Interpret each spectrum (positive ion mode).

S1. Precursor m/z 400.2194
strong (>30%): 400.2195 [C17H30N5O6+ precursor]
medium (5-30%): 241.1297 [C10H17N4O3+ loss of C7H13NO3] 269.1247 [C11H17N4O4+ loss of C6H13NO2] 287.1352 [C11H19N4O5+ loss of C6H11NO]
weak (<5%): 112.0870 [C5H10N3+] 116.0707 [C5H10NO2+] 154.0863 [C8H12NO2+] 192.1021 [C11H14NO2+] 226.1187 [C10H16N3O3+ loss of C7H14N2O3] 242.1337 252.0980 [C11H14N3O4+ loss of C6H16N2O2] 288.1388 288.2031 [C12H26N5O3+ loss of C5H4O3] 291.0428
Assignment: Tentative composition C17H30N5O6+. This ion alone may not settle the call. Observed at 2.2 min.

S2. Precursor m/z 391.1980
strong (>30%): 263.1393 [C14H19N2O3+ loss of C5H8N2O2]
medium (5-30%): 120.0809 132.0656 [C5H10NO3+] 155.0816 [C7H11N2O2+] 166.0864 [C9H12NO2+] 231.1341 [C10H19N2O4+ loss of C9H8N2O] 245.1499 [C11H21N2O4+ loss of C8H6N2O] 264.1429 320.1608 [C16H22N3O4+ loss of C3H5NO]
weak (<5%): 127.0867 217.1339 [C13H17N2O+ loss of C6H10N2O4] 226.1187 [C10H16N3O3+ loss of C9H11NO2] 231.1135 [C13H15N2O2+ loss of C6H12N2O3] 279.1342 [C14H19N2O4+ loss of C5H8N2O]
Assignment: C19H27N4O5+; most likely C19H26N4O5 as [M+H]+. No structure assigned. Class: Polypeptides. Observed at 2.3 min.
Structure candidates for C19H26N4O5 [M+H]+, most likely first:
- CC(N)C(=O)NCC(=O)N1CCCC1C(=O)NC(Cc1ccccc1)C(=O)O (in silico), p=0.22
- not listed, p=0.78

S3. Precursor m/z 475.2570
strong (>30%): 116.0707 [C5H10NO2+] 136.0758 [C8H10NO+] 169.1337 [C9H17N2O+] 197.1286 [C10H17N2O2+] 261.1236 [C14H17N2O3+] 279.1341 [C14H19N2O4+ loss of C10H16N2O2] 360.1921 [C19H26N3O4+ loss of C5H9NO2]
medium (5-30%): 129.1023 201.1234 [C9H17N2O3+] 229.1185 [C10H17N2O4+] 233.1287 [C13H17N2O2+] 247.1291 [C10H19N2O5+] 376.1874 [C19H26N3O5+ loss of C5H9NO] 475.2560 [C24H35N4O6+ precursor]
Assignment: C24H35N4O6+; most likely C24H34N4O6 as [M+H]+. No structure assigned. Class: Polypeptides. Observed at 2.3 min.
Structure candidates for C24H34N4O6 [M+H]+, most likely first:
- CC(C)C(N)C(=O)N1CCCC1C(=O)NC(Cc1ccc(O)cc1)C(=O)N1CCCC1C(=O)O (in silico), p=0.23
- not listed, p=0.77

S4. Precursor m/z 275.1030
strong (>30%): 159.0919 [C10H11N2+ loss of C4H4O4] 202.0864 [C12H12NO2+ loss of C2H3NO2]
medium (5-30%): 130.0653 [C9H8N+ loss of C5H7NO4] 184.0759 [C12H10NO+ loss of C2H5NO3] 188.0708 [C11H10NO2+ loss of C3H5NO2] 203.0898 240.0658 [C14H10NO3+ loss of H2O + NH3] 258.0764 [C14H12NO4+ loss of NH3] 275.1029 [C14H15N2O4+ precursor]
weak (<5%): 156.0811 160.0951 168.0810 185.1075 229.0975
Assignment: C14H15N2O4+; most likely C14H14N2O4 as [M+H]+. No structure assigned. Observed at 2.4 min.
Structure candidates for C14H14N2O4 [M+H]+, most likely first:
- CC1(C(=O)O)NC(C(=O)O)Cc2c1[nH]c1ccccc21, p=0.31
- O=C(O)CC1NC(C(=O)O)Cc2c1[nH]c1ccccc21 (in silico), p=0.09
- 3-(1H-indol-3-yl)-2-(2-oxopropanoylamino)propanoic acid, CC(=O)C(=O)NC(Cc1c[nH]c2ccccc12)C(=O)O (in silico), p=0.03
- not listed, p=0.57

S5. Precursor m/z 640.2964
strong (>30%): 312.1557 [C14H22N3O5+]
medium (5-30%): 185.1650 [C10H21N2O+] 201.1236 [C9H17N2O3+] 213.1600 [C11H21N2O2+] 229.1187 [C10H17N2O4+] 266.1501 [C13H20N3O3+] 294.1451 [C14H20N3O4+] 313.1594 330.1662 [C14H24N3O6+] 411.2244 [C19H31N4O6+] 428.1438 [C14H27N3O10P+] 429.2355 542.3192 [C25H44N5O8+ loss of H3PO4]
weak (<5%): 129.1022
Assignment: C25H47N5O12P+; most likely C25H46N5O12P as [M+H]+. No structure assigned. Class: Carboxylic acids and derivatives. Observed at 2.6 min.

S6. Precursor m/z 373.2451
strong (>30%): 131.1180 [C6H15N2O+] 132.1020 [C6H14NO2+] 214.0712 [C9H12NO5+ loss of C8H21N3] 215.1393 [C10H19N2O3+ loss of C7H14N2O2] 225.1236 [C11H17N2O3+ loss of C6H16N2O2] 242.0661 242.1501 [C11H20N3O3+ loss of C6H13NO2] 243.1342 [C11H19N2O4+ loss of C6H14N2O]
medium (5-30%): 153.1388 [C9H17N2+] 181.1337 [C10H17N2O+ loss of C7H16N2O4] 197.1286 [C10H17N2O2+ loss of C7H16N2O3] 209.1286 [C11H17N2O2+ loss of C6H16N2O3] 260.1607 [C11H22N3O4+ loss of C6H11NO] 327.1552
Assignment: C17H33N4O5+; most likely C17H32N4O5 as [M+H]+. No structure assigned. Observed at 2.6 min.

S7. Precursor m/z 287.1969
strong (>30%): 128.1071 [C7H14NO+ loss of C7H13NO3]
medium (5-30%): 174.1127 [C8H16NO3+ loss of C6H11NO] 245.1287 246.1322 287.1968 [C14H27N2O4+ precursor]
weak (<5%): 106.0652 110.0965 120.0808 129.1104 131.0162 132.1020 195.0766 231.1341 241.1914 [C13H25N2O2+ loss of CH2O2]
Assignment: C14H27N2O4+; most likely C14H26N2O4 as [M+H]+. No structure assigned. Class: Carboxylic acids and derivatives. Observed at 2.6 min.

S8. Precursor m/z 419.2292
strong (>30%): 263.1393 [C14H19N2O3+ loss of C7H12N2O2]
medium (5-30%): 127.0867 [C6H11N2O+] 155.0816 [C7H11N2O2+] 264.1429 320.1608 [C16H22N3O4+ loss of C5H9NO]
weak (<5%): 116.0707 120.0808 157.0973 166.0864 187.1079 188.0709 217.1338 254.1502 321.1642
Assignment: C21H31N4O5+; most likely C21H30N4O5 as [M+H]+. No structure assigned. Class: Polypeptides. Observed at 2.7 min.
Structure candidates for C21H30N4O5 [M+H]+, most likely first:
- CC(C)C(N)C(=O)NCC(=O)N1CCCC1C(=O)NC(Cc1ccccc1)C(=O)O (in silico), p=0.22
- not listed, p=0.78

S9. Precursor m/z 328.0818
strong (>30%): 116.0707 158.0967 229.1549 254.0814 [C15H12NO3+ loss of C2H2O3] 300.0869 [C16H14NO5+ loss of CO] 310.0712 [C17H12NO5+ loss of H2O] 328.0818 [C17H14NO6+ precursor]
medium (5-30%): 171.0766 194.0965 [C14H12N+ loss of C3H2O6] 210.0915 [C14H12NO+ loss of C3H2O5] 212.0919 266.0815 [C16H12NO3+ loss of CH2O3] 282.0764 [C16H12NO4+ loss of CH2O2] 311.1603
Assignment: C17H14NO6+; most likely C17H13NO6 as [M+H]+. No structure assigned. Observed at 2.8 min.

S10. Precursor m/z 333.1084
strong (>30%): 315.0977 [C16H15N2O5+ loss of H2O]
medium (5-30%): 203.0815 269.0922 [C15H13N2O3+ loss of CH2O2 + H2O] 271.1078 [C15H15N2O3+ loss of CH2O3] 287.1028 [C15H15N2O4+ loss of CH2O2] 316.1012 333.1083 [C16H17N2O6+ precursor]
weak (<5%): 146.0601 157.0762 185.0712 225.1024 227.0812 [C13H11N2O2+ loss of C3H6O4] 270.0962 288.1066
Assignment: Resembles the [M+H]+ spectrum of Malonyltryptophan (O=C(O)CC(=O)NC(Cc1c[nH]c2ccccc12)C(=O)O, m/z 291.0975); the precursor differs by +C2H2O. That gives C16H16N2O6 ([M+H]+). Treat the relationship as a lead only. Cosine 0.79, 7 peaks. Observed at 2.8 min.

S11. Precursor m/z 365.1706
strong (>30%): 130.0864 [C6H12NO2+] 236.0920 [C12H14NO4+ loss of C6H11NO2] 347.1605 [C18H23N2O5+ loss of H2O]
medium (5-30%): 131.0897 154.0840 173.1287 [C8H17N2O2+ loss of C10H8O4] 190.0865 [C11H12NO2+ loss of C7H13NO4] 192.1020 [C11H14NO2+ loss of C7H11NO4] 233.0899 237.0956 251.1005 302.1599 319.1655 [C17H23N2O4+ loss of CH2O2] 365.1707 [C18H25N2O6+ precursor]
Assignment: C18H25N2O6+; most likely C18H24N2O6 as [M+H]+. No structure assigned. Observed at 2.8 min.

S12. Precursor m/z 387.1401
strong (>30%): 132.1020 [C6H14NO2+] 212.0919 [C10H14NO4+ loss of C6H9NO5]
medium (5-30%): 102.0551 [C4H8NO2+] 130.0500 [C5H8NO3+] 148.0606 [C5H10NO4+] 150.0915 [C9H12NO+] 166.0865 [C9H12NO2+] 194.0813 [C10H12NO3+ loss of C6H11NO6] 228.0870 [C10H14NO5+ loss of C6H9NO4] 252.1233 [C13H18NO4+ loss of C3H5NO5] 256.0818 [C11H14NO6+ loss of C5H9NO3] 317.0588 318.0619 341.1708
Assignment: C16H23N2O9+; most likely C16H22N2O9 as [M+H]+. No structure assigned. Class: Carboxylic acids and derivatives. Observed at 2.8 min.

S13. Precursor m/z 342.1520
strong (>30%): 228.1210 [C9H19NNaO4+ loss of C5H6O3] 342.1528 [C14H25NNaO7+ precursor]
medium (5-30%): 118.0863 [C5H12NO2+] 132.1021 [C6H14NO2+] 183.1130 183.1494 211.0715 229.0687 [C8H14NaO6+ loss of C6H11NO] 279.1342
weak (<5%): 116.0707 [C5H10NO2+] 140.0708 [C7H10NO2+] 197.1286 229.1247 325.1395
Assignment: C14H25NNaO7+; most likely C14H25NO7 as [M+Na]+. No structure assigned. This ion alone may not settle the call. Observed at 2.9 min.

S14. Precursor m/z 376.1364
strong (>30%): 262.1052 [C12H17NNaO4+ loss of C5H6O3] 376.1369 [C17H23NNaO7+ precursor]
medium (5-30%): 146.0636 217.1008 259.0718 263.1089 263.1392
weak (<5%): 102.0550 104.0528 120.0809 132.1021 183.1495 211.1441 245.0957
Assignment: C17H23NNaO7+; most likely C17H23NO7 as [M+Na]+. No structure assigned. Class: Carboxylic acids and derivatives. This ion alone may not settle the call. Observed at 2.9 min.

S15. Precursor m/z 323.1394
strong (>30%): 132.0809 [C9H10N+ loss of C10H9NO3] 178.0865 [C10H12NO2+ loss of C9H7NO] 220.1125 [C16H14N+ loss of C3H5NO3] 277.1340 [C18H17N2O+ loss of CH2O2] 305.1288 [C19H17N2O2+ loss of H2O]
medium (5-30%): 130.0652 [C9H8N+ loss of C10H11NO3] 133.0842 148.1123 [C10H14N+ loss of C9H5NO3] 221.1159 278.1376 306.1320 323.1391 [C19H19N2O3+ precursor]
weak (<5%): 158.0603 179.0898
Assignment: C19H19N2O3+; most likely C19H18N2O3 as [M+H]+. No structure assigned. Observed at 3.5 min.
Structure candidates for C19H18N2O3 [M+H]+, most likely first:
- O=C(CNC(Cc1ccccc1)C(=O)O)c1c[nH]c2ccccc12 (in silico), p=0.19
- not listed, p=0.81

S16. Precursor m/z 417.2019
strong (>30%): 228.0897 [C13H12N2O2+•] 256.1335 [C16H18NO2+ loss of C6H11NO4] 270.1490 [C17H20NO2+ loss of C5H9NO4] 297.1601 [C18H21N2O2+ loss of C4H8O4] 326.1754 [C20H24NO3+ loss of C2H5NO3] 344.1860 [C20H26NO4+ loss of C2H3NO2] 400.1759 [C22H26NO6+ loss of NH3]
medium (5-30%): 198.1278 [C14H16N+] 200.1435 [C14H18N+] 224.1436 [C16H18N+ loss of C6H11NO6] 320.1859 [C18H26NO4+ loss of C4H3NO2] 399.1918 [C22H27N2O5+ loss of H2O] 401.1797 417.2030 [C22H29N2O6+ precursor]
Assignment: Tentative composition C22H29N2O6+. This ion alone may not settle the call. Observed at 3.8 min.

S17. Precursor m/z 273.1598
strong (>30%): 256.1332 [C16H18NO2+ loss of NH3]
medium (5-30%): 146.0600 [C9H8NO+ loss of C7H13NO] 214.1226 [C14H16NO+ loss of C2H5NO] 257.1365
weak (<5%): 130.0651 [C9H8N+ loss of C7H13NO2] 144.0808 [C10H10N+ loss of C6H11NO2] 188.0706 [C11H10NO2+ loss of C5H11N] 200.1433 215.1261 227.1543
Assignment: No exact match. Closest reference: Tryptophan butyl ester, CCCCOC(=O)C(N)Cc1c[nH]c2ccccc12 ([M+H]+ 261.1598), shifted by +12.0000 (+C). Formula C16H20N2O2, [M+H]+. The scaffold is a hypothesis. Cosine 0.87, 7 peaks. Observed at 4.1 min.

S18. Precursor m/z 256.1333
strong (>30%): 214.1227 [C14H16NO+ loss of C2H2O] 256.1333 [C16H18NO2+ precursor]
medium (5-30%): 146.0601 [C9H8NO+ loss of C7H10O]
weak (<5%): 118.0652 130.0652 144.0809 [C10H10N+ loss of C6H8O2] 147.0634 170.0601 [C11H8NO+ loss of C5H10O] 188.0707 191.9716 212.1071 212.1437 215.1262 238.1228
Assignment: The ion is C16H18NO2+. Observed at 4.1 min.

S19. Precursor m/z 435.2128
strong (>30%): 256.1335 [C16H18NO2+ loss of C6H13NO5] 270.1491 [C17H20NO2+ loss of C5H11NO5] 297.1600 [C18H21N2O2+ loss of C4H10O5] 298.1441 [C18H20NO3+ loss of C4H11NO4] 315.1703 [C18H23N2O3+ loss of C4H8O4] 326.1753 [C20H24NO3+ loss of C2H7NO4] 400.1755 [C22H26NO6+ loss of H2O + NH3]
medium (5-30%): 212.1434 [C15H18N+] 224.1436 [C16H18N+] 225.1027 [C14H13N2O+] 247.1074 [C13H15N2O3+ loss of C9H16O4] 344.1858 [C20H26NO4+ loss of C2H5NO3] 382.1652 [C22H24NO5+ loss of 2 H2O + NH3] 418.1860 [C22H28NO7+ loss of NH3]
Assignment: C22H31N2O7+; most likely C22H30N2O7 as [M+H]+. No structure assigned. Observed at 4.1 min.

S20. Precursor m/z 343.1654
strong (>30%): 227.1545 [C15H19N2+ loss of C4H4O4] 270.1491 [C17H20NO2+ loss of C2H3NO2]
medium (5-30%): 198.1279 [C14H16N+ loss of C5H7NO4] 228.1581 252.1385 [C17H18NO+ loss of C2H5NO3] 256.1335 [C16H18NO2+ loss of C3H5NO2] 271.1525 308.1284 [C19H18NO3+ loss of H2O + NH3]
weak (<5%): 240.0659 253.1700 258.0765 297.1600 326.1391 343.1654 [C19H23N2O4+ precursor]
Assignment: C19H23N2O4+; most likely C19H22N2O4 as [M+H]+. No structure assigned. Class: Harmala alkaloids. Observed at 4.5 min.

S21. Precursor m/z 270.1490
strong (>30%): 252.1386 [C17H18NO+ loss of H2O] 270.1492 [C17H20NO2+ precursor]
medium (5-30%): 209.1202 [C15H15N+•] 224.1436 [C16H18N+ loss of CH2O2]
weak (<5%): 109.1013 113.0599 115.0754 123.0805 [C8H11O+ loss of C9H9NO] 156.0809 195.1019 213.0661 224.0824 237.1150 253.1423
Assignment: C17H20NO2+; most likely C17H19NO2 as [M+H]+. No structure assigned. Observed at 4.7 min.

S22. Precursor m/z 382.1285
strong (>30%): 120.0809 166.0865 [C9H12NO2+] 246.1279 [C18H16N+ loss of C3H4O6] 272.1071 [C19H14NO+ loss of C2H6O5] 274.1229 [C19H16NO+ loss of C2H4O5] 318.1128 [C20H16NO3+ loss of CH2O2 + H2O] 336.1232 [C20H18NO4+ loss of CH2O2]
medium (5-30%): 117.0700 [C9H9+] 129.0698 [C10H9+] 145.0649 [C10H9O+] 183.0678 [C12H9NO+•] 189.0549 [C11H9O3+ loss of C10H11NO3] 290.1180 [C19H16NO2+ loss of C2H4O4] 292.1327 [C19H18NO2+ loss of C2H2O4]
Assignment: The ion is C21H20NO6+. Class: Carboxylic acids and derivatives. Observed at 5.6 min.

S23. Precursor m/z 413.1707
strong (>30%): 377.1501 [C22H21N2O4+ loss of 2 H2O] 395.1606 [C22H23N2O5+ loss of H2O]
medium (5-30%): 323.1395 [C19H19N2O3+ loss of C3H6O3] 359.1394 [C22H19N2O3+ loss of 3 H2O] 367.1658 [C21H23N2O4+ loss of CH2O2] 378.1531 396.1638 413.1712 [C22H25N2O6+ precursor]
weak (<5%): 123.0417 123.0805 209.0789 324.1430 349.1552 368.1681
Assignment: C22H25N2O6+; most likely C22H24N2O6 as [M+H]+. No structure assigned. Observed at 5.7 min.

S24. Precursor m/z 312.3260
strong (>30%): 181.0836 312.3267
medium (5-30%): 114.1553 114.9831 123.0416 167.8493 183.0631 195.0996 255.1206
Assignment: No annotation. Observed at 8.9 min.

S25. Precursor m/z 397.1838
strong (>30%): 123.0417 [C5H8NaO2+] 137.0574 [C6H10NaO2+] 207.0992 [C10H16NaO3+ loss of C8H14O5] 209.0786 [C9H14NaO4+ loss of C9H16O4] 237.1100 [C11H18NaO4+ loss of C7H12O4] 267.1208 [C12H20NaO5+ loss of C6H10O3] 397.1835 [C18H30NaO8+ precursor]
medium (5-30%): 121.0626 [C6H10NaO+] 177.0887 [C9H14NaO2+] 181.0835 [C8H14NaO3+] 193.0836 [C9H14NaO3+] 197.0785 [C8H14NaO4+] 223.0943 [C10H16NaO4+ loss of C8H14O4] 323.1472 [C15H24NaO6+ loss of C3H6O2]
Assignment: C18H30NaO8+; most likely C18H30O8 as [M+Na]+. No structure assigned. Observed at 10.5 min.

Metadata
Species: Actinobacteria bacterium OK074
MS platform: Q Exactive
Study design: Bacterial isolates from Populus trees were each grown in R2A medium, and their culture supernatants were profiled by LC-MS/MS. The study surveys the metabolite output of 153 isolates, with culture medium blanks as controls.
Extract: methanol-water (1:1)
Method: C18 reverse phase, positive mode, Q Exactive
Material: culture supernatant
Medium: R2A
Strain: Actinobacteria bacterium OK074
Data set: Populus trees 153 microbial isolates
Tags: Populus tree, Plant-microbiome
